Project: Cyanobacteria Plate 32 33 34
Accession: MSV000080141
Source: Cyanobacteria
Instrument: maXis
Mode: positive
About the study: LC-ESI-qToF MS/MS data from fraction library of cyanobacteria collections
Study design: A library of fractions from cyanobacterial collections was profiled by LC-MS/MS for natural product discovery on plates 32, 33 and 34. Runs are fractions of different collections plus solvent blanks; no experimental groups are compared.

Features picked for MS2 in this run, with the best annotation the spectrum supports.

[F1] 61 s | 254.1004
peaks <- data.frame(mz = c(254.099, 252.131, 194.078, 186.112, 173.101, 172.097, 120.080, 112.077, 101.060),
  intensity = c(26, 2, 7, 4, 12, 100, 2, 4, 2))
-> Ion C10H17NNaO5+, likely [M+Na]+ of C10H17NO5; structure open.
Ranked candidates for C10H17NO5 [M+Na]+: 2-[acetyl(2-acetyloxyethyl)amino]ethyl acetate, CC(=O)OCCN(CCOC(C)=O)C(C)=O (42%) | (2-acetamido-3-acetyloxybutyl) acetate, CC(=O)NC(COC(C)=O)C(C)OC(C)=O (4%) | CC(=O)OCC(COC(C)=O)N(C)C(C)=O (in silico) (3%) | other (51%)
Assigned peaks: m/z 172.097 C8H14NO3+ (C2H3NaO2 lost) | m/z 194.078 C8H13NNaO3+ (C2H4O2 lost) | m/z 254.099 precursor

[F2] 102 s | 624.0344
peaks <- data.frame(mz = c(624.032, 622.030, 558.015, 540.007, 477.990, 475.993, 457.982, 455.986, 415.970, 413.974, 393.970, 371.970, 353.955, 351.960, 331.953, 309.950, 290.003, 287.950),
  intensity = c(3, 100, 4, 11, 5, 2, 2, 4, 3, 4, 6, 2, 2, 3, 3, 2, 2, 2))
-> No confident match or formula.

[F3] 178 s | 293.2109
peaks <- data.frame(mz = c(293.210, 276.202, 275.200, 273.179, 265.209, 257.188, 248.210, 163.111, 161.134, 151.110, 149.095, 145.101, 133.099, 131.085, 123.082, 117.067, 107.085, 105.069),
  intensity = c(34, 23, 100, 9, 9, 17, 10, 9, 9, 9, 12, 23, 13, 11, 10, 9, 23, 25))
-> Ion formula C18H29O3+; adduct and structure open.
Ranked candidates for C18H28O3 [M+H]+: FA 18:4+1O, CCC=CCC1C(=O)C=CC1CCCCCCCC(=O)O (7%) | other (93%)
Assigned peaks: m/z 105.069 C8H9+ (C10H20O3 lost) | m/z 107.085 C8H11+ (C10H18O3 lost) | m/z 131.085 C10H11+ (C8H18O3 lost) | m/z 145.101 C11H13+ (C7H16O3 lost) | m/z 149.095 C10H13O+ (C8H16O2 lost) | m/z 163.111 C11H15O+ (C7H14O2 lost) | m/z 275.200 C18H27O2+ (H2O lost) | m/z 293.210 precursor

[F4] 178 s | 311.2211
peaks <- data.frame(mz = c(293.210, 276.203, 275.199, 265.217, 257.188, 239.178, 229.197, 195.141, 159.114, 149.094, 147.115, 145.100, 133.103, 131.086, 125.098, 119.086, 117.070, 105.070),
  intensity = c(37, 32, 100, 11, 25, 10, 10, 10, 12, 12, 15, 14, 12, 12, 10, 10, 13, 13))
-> Ion formula C18H31O4+; adduct and structure open.
Assigned peaks: m/z 105.070 C8H9+ | m/z 117.070 C9H9+ (C9H22O4 lost) | m/z 119.086 C9H11+ (C9H20O4 lost) | m/z 131.086 C10H11+ (C8H20O4 lost) | m/z 145.100 C11H13+ (C7H18O4 lost) | m/z 239.178 C18H23+ (H8O4 lost) | m/z 265.217 C17H29O2+ (CH2O2 lost) | m/z 275.199 C18H27O2+ (2 H2O lost) | m/z 293.210 C18H29O3+ (H2O lost)

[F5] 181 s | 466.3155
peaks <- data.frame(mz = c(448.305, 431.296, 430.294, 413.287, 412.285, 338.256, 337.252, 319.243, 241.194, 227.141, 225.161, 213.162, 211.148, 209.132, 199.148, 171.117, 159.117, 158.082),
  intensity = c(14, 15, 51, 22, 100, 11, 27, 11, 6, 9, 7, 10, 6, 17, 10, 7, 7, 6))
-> C26H43NO6, seen as [M+H]+. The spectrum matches glycocholic acid, CC(CCC(O)=NCC(=O)O)C1CCC2C3C(O)CC4CC(O)CCC4(C)C3CC(O)C12C (MSI level 2).
Assigned peaks: m/z 159.117 C12H15+ | m/z 171.117 C13H15+ | m/z 199.148 C15H19+ | m/z 209.132 C16H17+ | m/z 211.148 C16H19+ | m/z 213.162 C16H21+ | m/z 241.194 C18H25+ | m/z 319.243 C24H31+ (C2H13NO6 lost) | m/z 337.252 C24H33O+ (C2H11NO5 lost) | m/z 412.285 C26H38NO3+ (3 H2O lost) | m/z 430.294 C26H40NO4+ (2 H2O lost) | m/z 448.305 C26H42NO5+ (H2O lost)

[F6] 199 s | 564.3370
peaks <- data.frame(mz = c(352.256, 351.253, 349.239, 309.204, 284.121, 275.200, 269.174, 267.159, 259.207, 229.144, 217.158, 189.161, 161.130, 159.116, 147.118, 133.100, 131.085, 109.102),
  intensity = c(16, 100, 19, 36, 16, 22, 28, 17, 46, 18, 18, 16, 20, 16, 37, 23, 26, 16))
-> Ion C27H50NO11+, likely [M+NH4]+ of C27H46O11; structure open.
Assigned peaks: m/z 109.102 C8H13+ | m/z 131.085 C10H11+ | m/z 133.100 C10H13+ | m/z 159.116 C12H15+ | m/z 217.158 C15H21O+ | m/z 229.144 C12H21O4+ | m/z 259.207 C18H27O+ | m/z 267.159 C15H23O4+ | m/z 269.174 C15H25O4+ | m/z 275.200 C18H27O2+ | m/z 284.121 C21H16O+• | m/z 309.204 C18H29O4+ | m/z 351.253 C21H35O4+

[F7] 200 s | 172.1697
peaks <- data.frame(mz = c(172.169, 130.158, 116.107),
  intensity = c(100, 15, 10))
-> Ion C10H22NO+, likely [M+H]+ of C10H21NO; structure open.
Ranked candidates for C10H21NO [M+H]+: N,N-Dibutylacetamide, CCCCN(CCCC)C(C)=O (38%) | other (62%)
Assigned peaks: m/z 116.107 C6H14NO+ (C4H8 lost) | m/z 130.158 C8H20N+ (C2H2O lost) | m/z 172.169 precursor

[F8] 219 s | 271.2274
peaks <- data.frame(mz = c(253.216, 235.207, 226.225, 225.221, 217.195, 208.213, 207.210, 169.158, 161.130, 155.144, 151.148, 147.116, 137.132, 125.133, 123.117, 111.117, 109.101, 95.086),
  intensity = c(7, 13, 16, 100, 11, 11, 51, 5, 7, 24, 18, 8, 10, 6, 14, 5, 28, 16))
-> Ion formula C16H31O3+; adduct and structure open.
Assigned peaks: m/z 95.086 C7H11+ (C9H20O3 lost) | m/z 109.101 C8H13+ (C8H18O3 lost) | m/z 111.117 C8H15+ (C8H16O3 lost) | m/z 123.117 C9H15+ (C7H16O3 lost) | m/z 125.133 C9H17+ (C7H14O3 lost) | m/z 137.132 C10H17+ (C6H14O3 lost) | m/z 147.116 C11H15+ (C5H16O3 lost) | m/z 151.148 C11H19+ (C5H12O3 lost) | m/z 155.144 C10H19O+ (C6H12O2 lost) | m/z 169.158 C11H21O+ (C5H10O2 lost) | m/z 207.210 C15H27+ (CH2O2 + H2O lost) | m/z 217.195 C16H25+ (3 H2O lost) | m/z 225.221 C15H29O+ (CH2O2 lost) | m/z 235.207 C16H27O+ (2 H2O lost) | m/z 253.216 C16H29O2+ (H2O lost)

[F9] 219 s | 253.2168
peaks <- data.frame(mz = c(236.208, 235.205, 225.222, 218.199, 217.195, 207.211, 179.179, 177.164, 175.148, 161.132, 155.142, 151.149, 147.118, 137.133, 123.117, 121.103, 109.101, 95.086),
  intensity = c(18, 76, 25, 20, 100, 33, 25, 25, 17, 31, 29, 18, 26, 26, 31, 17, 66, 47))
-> Ion formula C16H29O2+; adduct and structure open.
Assigned peaks: m/z 95.086 C7H11+ (C9H18O2 lost) | m/z 109.101 C8H13+ (C8H16O2 lost) | m/z 123.117 C9H15+ (C7H14O2 lost) | m/z 137.133 C10H17+ (C6H12O2 lost) | m/z 151.149 C11H19+ (C5H10O2 lost) | m/z 155.142 C10H19O+ (C6H10O lost) | m/z 175.148 C13H19+ (C3H10O2 lost) | m/z 177.164 C13H21+ (C3H8O2 lost) | m/z 179.179 C13H23+ (C3H6O2 lost) | m/z 207.211 C15H27+ (CH2O2 lost) | m/z 217.195 C16H25+ (2 H2O lost) | m/z 225.222 C15H29O+ (CO lost) | m/z 235.205 C16H27O+ (H2O lost)

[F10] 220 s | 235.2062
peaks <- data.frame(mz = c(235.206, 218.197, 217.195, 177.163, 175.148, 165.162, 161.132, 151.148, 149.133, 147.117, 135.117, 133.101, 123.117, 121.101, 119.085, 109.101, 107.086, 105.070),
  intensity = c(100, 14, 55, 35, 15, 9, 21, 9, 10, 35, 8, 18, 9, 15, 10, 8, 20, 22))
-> Ion formula C16H27O+; adduct and structure open. Co-elutes with F9, which gives this ion as a fragment: possibly formed in the source.
Assigned peaks: m/z 105.070 C8H9+ (C8H18O lost) | m/z 107.086 C8H11+ (C8H16O lost) | m/z 109.101 C8H13+ (C8H14O lost) | m/z 119.085 C9H11+ (C7H16O lost) | m/z 121.101 C9H13+ (C7H14O lost) | m/z 123.117 C9H15+ (C7H12O lost) | m/z 133.101 C10H13+ (C6H14O lost) | m/z 135.117 C10H15+ (C6H12O lost) | m/z 147.117 C11H15+ (C5H12O lost) | m/z 149.133 C11H17+ (C5H10O lost) | m/z 151.148 C11H19+ (C5H8O lost) | m/z 161.132 C12H17+ (C4H10O lost) | m/z 175.148 C13H19+ (C3H8O lost) | m/z 177.163 C13H21+ (C3H6O lost) | m/z 217.195 C16H25+ (H2O lost) | m/z 235.206 precursor

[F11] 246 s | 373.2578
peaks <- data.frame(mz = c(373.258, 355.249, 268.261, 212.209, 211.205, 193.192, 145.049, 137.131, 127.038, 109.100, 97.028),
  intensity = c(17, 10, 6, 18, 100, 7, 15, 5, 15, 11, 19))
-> Ion formula C20H37O6+; adduct and structure open.
Assigned peaks: m/z 97.028 C5H5O2+ | m/z 109.100 C8H13+ | m/z 127.038 C6H7O3+ | m/z 145.049 C6H9O4+ | m/z 211.205 C14H27O+ (C6H10O5 lost) | m/z 355.249 C20H35O5+ (H2O lost) | m/z 373.258 precursor

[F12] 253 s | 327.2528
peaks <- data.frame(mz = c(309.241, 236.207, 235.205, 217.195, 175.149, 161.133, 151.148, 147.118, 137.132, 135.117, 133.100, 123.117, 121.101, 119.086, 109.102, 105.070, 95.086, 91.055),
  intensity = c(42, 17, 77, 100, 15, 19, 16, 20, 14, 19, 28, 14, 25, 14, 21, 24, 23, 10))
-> Ion formula C19H35O4+; adduct and structure open.
Assigned peaks: m/z 91.055 C7H7+ | m/z 95.086 C7H11+ | m/z 105.070 C8H9+ | m/z 109.102 C8H13+ | m/z 119.086 C9H11+ | m/z 121.101 C9H13+ | m/z 123.117 C9H15+ | m/z 133.100 C10H13+ (C9H22O4 lost) | m/z 135.117 C10H15+ (C9H20O4 lost) | m/z 137.132 C10H17+ (C9H18O4 lost) | m/z 147.118 C11H15+ (C8H20O4 lost) | m/z 151.148 C11H19+ (C8H16O4 lost) | m/z 161.133 C12H17+ (C7H18O4 lost) | m/z 175.149 C13H19+ (C6H16O4 lost) | m/z 217.195 C16H25+ (C3H10O4 lost) | m/z 235.205 C16H27O+ (C3H8O3 lost) | m/z 309.241 C19H33O3+ (H2O lost)

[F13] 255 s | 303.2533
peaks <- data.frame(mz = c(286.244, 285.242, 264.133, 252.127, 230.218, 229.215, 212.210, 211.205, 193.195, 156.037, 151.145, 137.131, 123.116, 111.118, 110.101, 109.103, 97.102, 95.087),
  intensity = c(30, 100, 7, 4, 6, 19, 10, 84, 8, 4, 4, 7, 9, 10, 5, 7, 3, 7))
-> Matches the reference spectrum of MG 14:0: C17H34O4, ion [M+H]+.
Assigned peaks: m/z 111.118 C8H15+ (C9H20O4 lost) | m/z 123.116 C9H15+ (C8H20O4 lost) | m/z 137.131 C10H17+ (C7H18O4 lost) | m/z 193.195 C14H25+ (C3H10O4 lost) | m/z 211.205 C14H27O+ (C3H8O3 lost) | m/z 229.215 C14H29O2+ (C3H6O2 lost) | m/z 285.242 C17H33O3+ (H2O lost)

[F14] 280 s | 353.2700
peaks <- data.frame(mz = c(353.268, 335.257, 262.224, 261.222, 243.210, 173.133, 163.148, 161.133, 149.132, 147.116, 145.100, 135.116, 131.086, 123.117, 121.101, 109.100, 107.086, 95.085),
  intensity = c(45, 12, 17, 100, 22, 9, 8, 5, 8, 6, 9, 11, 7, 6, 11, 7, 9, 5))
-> Ion formula C21H37O4+; adduct and structure open. Class: Fatty Acyls.
Assigned peaks: m/z 95.085 C7H11+ | m/z 107.086 C8H11+ | m/z 109.100 C8H13+ | m/z 121.101 C9H13+ | m/z 123.117 C9H15+ | m/z 131.086 C10H11+ | m/z 135.116 C10H15+ | m/z 145.100 C11H13+ | m/z 147.116 C11H15+ | m/z 149.132 C11H17+ | m/z 161.133 C12H17+ (C9H20O4 lost) | m/z 163.148 C12H19+ (C9H18O4 lost) | m/z 173.133 C13H17+ (C8H20O4 lost) | m/z 243.210 C18H27+ (C3H10O4 lost) | m/z 261.222 C18H29O+ (C3H8O3 lost) | m/z 335.257 C21H35O3+ (H2O lost) | m/z 353.268 precursor

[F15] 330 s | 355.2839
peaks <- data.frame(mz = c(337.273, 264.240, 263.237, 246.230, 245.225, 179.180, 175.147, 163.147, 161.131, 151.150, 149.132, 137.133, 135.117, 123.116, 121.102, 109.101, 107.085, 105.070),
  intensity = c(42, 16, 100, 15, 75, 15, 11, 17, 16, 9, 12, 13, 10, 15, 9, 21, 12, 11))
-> Ion formula C21H39O4+; adduct and structure open.
Assigned peaks: m/z 105.070 C8H9+ | m/z 107.085 C8H11+ | m/z 109.101 C8H13+ | m/z 121.102 C9H13+ | m/z 123.116 C9H15+ | m/z 135.117 C10H15+ | m/z 137.133 C10H17+ | m/z 149.132 C11H17+ | m/z 163.147 C12H19+ (C9H20O4 lost) | m/z 179.180 C13H23+ (C8H16O4 lost) | m/z 245.225 C18H29+ (C3H10O4 lost) | m/z 263.237 C18H31O+ (C3H8O3 lost) | m/z 337.273 C21H37O3+ (H2O lost)

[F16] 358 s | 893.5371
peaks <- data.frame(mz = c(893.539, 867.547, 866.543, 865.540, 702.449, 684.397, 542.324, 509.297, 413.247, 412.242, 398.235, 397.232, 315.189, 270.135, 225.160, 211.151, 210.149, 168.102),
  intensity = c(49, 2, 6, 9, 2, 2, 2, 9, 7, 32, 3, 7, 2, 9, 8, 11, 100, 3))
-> Ion C48H73N6O10+, likely [M+H]+ of C48H72N6O10; structure open.
Ranked candidates for C48H72N6O10 [M+H]+: Homodolastatin 16, CCC(C)C1C(=O)N2CCCC2C(=O)NC(C(C)Cc2ccccc2)C(=O)N2CCCC2C(=O)NC(C(C)C)C(C)C(=O)OC(C)C(=O)N2CCCC2C(=O)OC(C(C)C)C(=O)N1C (45%) | CCC(C)C1C(=O)N2CCCC2C(=O)NC(C(C)Cc2ccccc2)C(=O)C2CCC(N2)C(=O)NC(C(C)C)C(C)C(=O)OC(C)C(=O)N2CCCC2C(=O)OC(C(C)C)C(=O)N1C (10%) | other (45%)
Assigned peaks: m/z 210.149 C12H20NO2+ | m/z 225.160 C12H21N2O2+ | m/z 509.297 C25H41N4O7+ | m/z 865.540 C47H73N6O9+ (CO lost) | m/z 893.539 precursor

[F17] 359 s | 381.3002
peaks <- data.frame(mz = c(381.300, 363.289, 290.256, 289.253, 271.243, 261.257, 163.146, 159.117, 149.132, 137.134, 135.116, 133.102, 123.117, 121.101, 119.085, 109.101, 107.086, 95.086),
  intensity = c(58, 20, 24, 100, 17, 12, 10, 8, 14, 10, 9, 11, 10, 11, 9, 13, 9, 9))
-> Ion formula C23H41O4+; adduct and structure open.
Assigned peaks: m/z 95.086 C7H11+ | m/z 107.086 C8H11+ | m/z 109.101 C8H13+ | m/z 119.085 C9H11+ | m/z 121.101 C9H13+ | m/z 123.117 C9H15+ | m/z 135.116 C10H15+ | m/z 149.132 C11H17+ | m/z 159.117 C12H15+ | m/z 261.257 C19H33+ (C4H8O4 lost) | m/z 271.243 C20H31+ (C3H10O4 lost) | m/z 289.253 C20H33O+ (C3H8O3 lost) | m/z 363.289 C23H39O3+ (H2O lost) | m/z 381.300 precursor

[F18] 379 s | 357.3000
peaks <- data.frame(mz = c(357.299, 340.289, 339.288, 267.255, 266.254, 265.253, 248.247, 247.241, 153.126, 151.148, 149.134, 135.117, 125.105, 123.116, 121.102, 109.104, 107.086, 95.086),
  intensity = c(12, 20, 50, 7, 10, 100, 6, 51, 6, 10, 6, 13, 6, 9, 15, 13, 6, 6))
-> Tentative: MG 18:1 (C21H40O4, [M+H]+).
Assigned peaks: m/z 95.086 C7H11+ | m/z 107.086 C8H11+ | m/z 121.102 C9H13+ | m/z 123.116 C9H15+ | m/z 135.117 C10H15+ | m/z 151.148 C11H19+ | m/z 153.126 C10H17O+ | m/z 247.241 C18H31+ (C3H10O4 lost) | m/z 265.253 C18H33O+ (C3H8O3 lost) | m/z 339.288 C21H39O3+ (H2O lost) | m/z 357.299 precursor

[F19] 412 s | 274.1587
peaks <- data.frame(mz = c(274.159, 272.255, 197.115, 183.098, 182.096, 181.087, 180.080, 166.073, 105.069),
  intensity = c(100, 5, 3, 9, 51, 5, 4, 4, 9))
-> Ion C20H20N+, likely [M+H]+ of C20H19N; structure open.
Assigned peaks: m/z 105.069 C8H9+ (C12H11N lost) | m/z 180.080 C13H10N+ (C7H10 lost) | m/z 182.096 C13H12N+ (C7H8 lost) | m/z 274.159 precursor

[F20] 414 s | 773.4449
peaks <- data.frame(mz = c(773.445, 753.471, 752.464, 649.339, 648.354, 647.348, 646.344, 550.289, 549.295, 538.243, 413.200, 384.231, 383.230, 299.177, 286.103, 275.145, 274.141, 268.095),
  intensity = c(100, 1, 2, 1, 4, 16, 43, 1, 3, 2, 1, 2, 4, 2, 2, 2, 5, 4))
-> Ion C42H62N4NaO8+, likely [M+Na]+ of C42H62N4O8; structure open.
Ranked candidates for C42H62N4O8 [M+Na]+: C#CCCCC1OC(=O)C(C(C)CC)N(C)C(=O)C2CCCN2C(=O)C(Cc2ccccc2)OC(=O)C(C(C)CC)N(C)C(=O)C(C(C)C)NC(=O)C1C (in silico) (22%) | other (78%)

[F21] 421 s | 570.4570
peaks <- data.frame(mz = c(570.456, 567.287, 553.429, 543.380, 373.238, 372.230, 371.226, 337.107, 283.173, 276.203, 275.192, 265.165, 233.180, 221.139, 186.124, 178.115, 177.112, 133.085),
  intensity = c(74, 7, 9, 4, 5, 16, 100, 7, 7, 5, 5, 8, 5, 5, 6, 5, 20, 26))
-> Ion C29H64NO9+, likely [M+NH4]+ of C29H60O9; structure open.
Ranked candidates for C29H60O9 [M+NH4]+: CCCCCCCCCCCC(C)OCCOCCOCCOCCOCCOCCOCCOCCO (23%) | CCCCCCCCCCCCCOCCOCCOCCOCCOCCOCCOCCOCCO (6%) | CCCCCCC(CCCCCC)OCCOCCOCCOCCOCCOCCOCCOCCO (in silico) (3%) | other (68%)
Assigned peaks: m/z 133.085 C6H13O3+ | m/z 177.112 C8H17O4+ | m/z 221.139 C10H21O5+ | m/z 265.165 C12H25O6+ | m/z 371.226 C16H35O9+ (C13H29N lost) | m/z 553.429 C29H61O9+ (NH3 lost) | m/z 570.456 precursor

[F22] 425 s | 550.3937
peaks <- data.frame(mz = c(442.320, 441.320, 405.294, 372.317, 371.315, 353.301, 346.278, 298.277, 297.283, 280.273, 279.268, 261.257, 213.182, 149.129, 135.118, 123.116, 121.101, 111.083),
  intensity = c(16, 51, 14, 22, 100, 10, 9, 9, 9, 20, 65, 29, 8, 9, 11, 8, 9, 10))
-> Ion formula C26H57NNaO9+; adduct and structure open. Another ion of the same compound would help confirm this.
Assigned peaks: m/z 121.101 C9H13+ | m/z 123.116 C9H15+ | m/z 135.118 C10H15+ | m/z 261.257 C19H33+ | m/z 279.268 C19H35O+ | m/z 353.301 C20H42NaO3+ (C6H15NO6 lost)

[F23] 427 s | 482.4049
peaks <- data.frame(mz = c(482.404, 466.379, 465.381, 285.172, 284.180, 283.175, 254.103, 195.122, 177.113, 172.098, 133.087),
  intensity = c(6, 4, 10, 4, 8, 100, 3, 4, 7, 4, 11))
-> Ion C25H56NO7+, likely [M+NH4]+ of C25H52O7; structure open.
Ranked candidates for C25H52O7 [M+NH4]+: CCCCCCCCCCCCCOCCOCCOCCOCCOCCOCCO (30%) | CCCCCCCCCCCC(C)OCCOCCOCCOCCOCCOCCO (in silico) (6%) | CCCCCCC(CCCCC)COCCOCCOCCOCCOCCOCCO (3%) | other (61%)
Assigned peaks: m/z 283.175 C12H27O7+ (C13H29N lost) | m/z 465.381 C25H53O7+ (NH3 lost) | m/z 482.404 precursor

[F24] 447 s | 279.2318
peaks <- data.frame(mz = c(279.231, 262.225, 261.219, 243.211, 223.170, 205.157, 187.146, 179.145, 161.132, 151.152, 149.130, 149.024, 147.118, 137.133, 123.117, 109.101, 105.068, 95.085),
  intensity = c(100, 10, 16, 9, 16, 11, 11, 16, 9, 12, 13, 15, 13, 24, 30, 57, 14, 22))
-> Ion formula C18H31O2+; adduct and structure open.
Assigned peaks: m/z 95.085 C7H11+ (C11H20O2 lost) | m/z 109.101 C8H13+ (C10H18O2 lost) | m/z 123.117 C9H15+ (C9H16O2 lost) | m/z 137.133 C10H17+ (C8H14O2 lost) | m/z 147.118 C11H15+ (C7H16O2 lost) | m/z 161.132 C12H17+ (C6H14O2 lost) | m/z 205.157 C14H21O+ (C4H10O lost) | m/z 223.170 C14H23O2+ (C4H8 lost) | m/z 243.211 C18H27+ (2 H2O lost) | m/z 279.231 precursor

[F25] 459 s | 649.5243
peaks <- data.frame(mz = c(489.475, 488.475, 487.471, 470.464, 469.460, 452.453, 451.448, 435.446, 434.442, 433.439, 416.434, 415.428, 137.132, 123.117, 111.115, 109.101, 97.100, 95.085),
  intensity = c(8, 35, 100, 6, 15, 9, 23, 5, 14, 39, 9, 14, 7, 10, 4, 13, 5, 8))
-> Ion C36H73O9+, likely [M+H]+ of C36H72O9; structure open. Class: Fatty Acyls.
Ranked candidates for C36H72O9 [M+H]+: 1-(O-glucopyranosyl)-(1,3R,27S,29R)-triacontanetetrol, CC(O)CC(O)CCCCCCCCCCCCCCCCCCCCCCCC(O)CCOC1OC(CO)C(O)C(O)C1O (44%) | other (56%)
Assigned peaks: m/z 95.085 C7H11+ | m/z 97.100 C7H13+ | m/z 109.101 C8H13+ | m/z 123.117 C9H15+ | m/z 137.132 C10H17+ | m/z 451.448 C30H59O2+ (C6H14O7 lost) | m/z 469.460 C30H61O3+ (C6H12O6 lost) | m/z 487.471 C30H63O4+ (C6H10O5 lost)

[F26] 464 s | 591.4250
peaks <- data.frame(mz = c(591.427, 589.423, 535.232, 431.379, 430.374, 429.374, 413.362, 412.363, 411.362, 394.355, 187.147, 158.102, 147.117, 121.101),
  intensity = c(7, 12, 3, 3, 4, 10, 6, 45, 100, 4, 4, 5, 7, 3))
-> Ion C35H59O7+, likely [M+H]+ of C35H58O7; structure open.
Ranked candidates for C35H58O7 [M+H]+: CCC(CCC(C)C1CCC2C3C(=O)C=C4CC(OC5OC(CO)C(O)C(O)C5O)CCC4(C)C3CCC12C)C(C)C (47%) | other (53%)
Assigned peaks: m/z 147.117 C11H15+ | m/z 187.147 C14H19+ | m/z 411.362 C29H47O+ (C6H12O6 lost) | m/z 413.362 C25H49O4+ (C10H10O3 lost) | m/z 429.374 C29H49O2+ (C6H10O5 lost)

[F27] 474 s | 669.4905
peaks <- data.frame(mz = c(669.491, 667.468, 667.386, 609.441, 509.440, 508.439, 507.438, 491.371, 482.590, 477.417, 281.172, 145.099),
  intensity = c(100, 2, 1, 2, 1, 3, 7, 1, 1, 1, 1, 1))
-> Ion C36H70NaO9+, likely [M+Na]+ of C36H70O9; structure open. Another ion of the same compound would help confirm this.
Assigned peaks: m/z 281.172 C14H26NaO4+ | m/z 477.417 C27H57O6+ (C9H13NaO3 lost) | m/z 491.371 C28H52NaO5+ (C8H18O4 lost) | m/z 507.438 C30H60NaO4+ (C6H10O5 lost) | m/z 669.491 precursor

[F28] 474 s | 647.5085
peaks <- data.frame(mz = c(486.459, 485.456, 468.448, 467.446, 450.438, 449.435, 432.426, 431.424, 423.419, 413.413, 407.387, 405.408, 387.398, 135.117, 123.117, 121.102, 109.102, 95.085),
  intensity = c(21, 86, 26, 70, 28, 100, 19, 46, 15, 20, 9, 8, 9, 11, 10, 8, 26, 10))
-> Ion C36H71O9+, likely [M+H]+ of C36H70O9; structure open. Class: Fatty Acyls.
Assigned peaks: m/z 95.085 C7H11+ | m/z 109.102 C8H13+ | m/z 121.102 C9H13+ | m/z 123.117 C9H15+ | m/z 135.117 C10H15+ | m/z 405.408 C28H53O+ | m/z 407.387 C27H51O2+ | m/z 423.419 C28H55O2+ | m/z 449.435 C30H57O2+ (C6H14O7 lost) | m/z 467.446 C30H59O3+ (C6H12O6 lost) | m/z 485.456 C30H61O4+ (C6H10O5 lost)

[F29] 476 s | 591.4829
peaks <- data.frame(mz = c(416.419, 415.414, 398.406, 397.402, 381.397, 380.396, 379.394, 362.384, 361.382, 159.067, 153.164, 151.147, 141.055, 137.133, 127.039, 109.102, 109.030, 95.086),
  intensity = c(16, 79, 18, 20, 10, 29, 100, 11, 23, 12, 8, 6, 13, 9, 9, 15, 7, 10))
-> Ion C33H67O8+, likely [M+H]+ of C33H66O8; structure open.
Assigned peaks: m/z 95.086 C7H11+ | m/z 109.102 C8H13+ | m/z 127.039 C6H7O3+ | m/z 137.133 C10H17+ | m/z 141.055 C7H9O3+ | m/z 151.147 C11H19+ | m/z 153.164 C11H21+ | m/z 379.394 C26H51O+ | m/z 397.402 C26H53O2+ (C7H14O6 lost) | m/z 415.414 C26H55O3+ (C7H12O5 lost)
